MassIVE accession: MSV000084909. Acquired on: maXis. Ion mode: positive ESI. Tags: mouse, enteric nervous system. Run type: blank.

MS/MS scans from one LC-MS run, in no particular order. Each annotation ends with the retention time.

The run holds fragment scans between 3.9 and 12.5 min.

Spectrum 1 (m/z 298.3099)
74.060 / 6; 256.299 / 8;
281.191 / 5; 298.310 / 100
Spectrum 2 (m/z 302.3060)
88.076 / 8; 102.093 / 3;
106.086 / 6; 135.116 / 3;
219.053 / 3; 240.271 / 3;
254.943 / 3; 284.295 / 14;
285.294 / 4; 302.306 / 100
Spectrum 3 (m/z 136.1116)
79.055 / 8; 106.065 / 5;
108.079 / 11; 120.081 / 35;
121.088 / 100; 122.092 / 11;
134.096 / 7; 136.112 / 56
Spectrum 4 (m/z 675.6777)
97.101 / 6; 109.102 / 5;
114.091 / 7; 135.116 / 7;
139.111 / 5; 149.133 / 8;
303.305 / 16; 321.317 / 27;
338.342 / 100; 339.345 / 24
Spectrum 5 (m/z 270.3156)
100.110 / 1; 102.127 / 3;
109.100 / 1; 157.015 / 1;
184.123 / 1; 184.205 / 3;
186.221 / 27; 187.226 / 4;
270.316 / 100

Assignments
1 (298.3099): Composition C19H40NO+; not identified further. Retention 8.9 min.
Annotated peaks: 298.310: C19H40NO+ precursor | 256.299: C17H38N+ (C2H2O lost) | 74.060: C3H8NO+
Possible structures for C19H39NO [M+H]+ (probability): 10% N-hexadecyl-N-methylacetamide, CCCCCCCCCCCCCCCCN(C)C(C)=O | 90% something else
2 (302.3060): Composition C18H40NO2+; not identified further. Retention 5.9 min.
Annotated peaks: 302.306: C18H40NO2+ precursor | 284.295: C18H38NO+ (H2O lost) | 240.271: C16H34N+ (C2H6O2 lost) | 135.116: C10H15+
3 (136.1116): Composition C9H14N+; not identified further. Retention 12.1 min.
Annotated peaks: 136.112: C9H14N+ precursor | 120.081: C8H10N+ (CH4 lost) | 108.079: C7H10N+ (C2H4 lost) | 106.065: C7H8N+ (C2H6 lost) | 79.055: C6H7+ (C3H7N lost)
4 (675.6777): Composition C44H87N2O2+; not identified further. Class: Fatty Acyls. Retention 9.2 min.
Annotated peaks: 338.342: C22H44NO+ | 321.317: C22H41O+ | 303.305: C22H39+ | 149.133: C11H17+ | 139.111: C9H15O+ | 135.116: C10H15+ | 114.091: C6H12NO+ | 109.102: C8H13+ | 97.101: C7H13+
5 (270.3156): Composition C18H40N+; not identified further. Class: Organonitrogen compounds. Retention 6.1 min.
Annotated peaks: 270.316: C18H40N+ precursor | 186.221: C12H28N+ (C6H12 lost) | 184.205: C12H26N+ (C6H14 lost) | 102.127: C6H16N+ | 100.110: C6H14N+
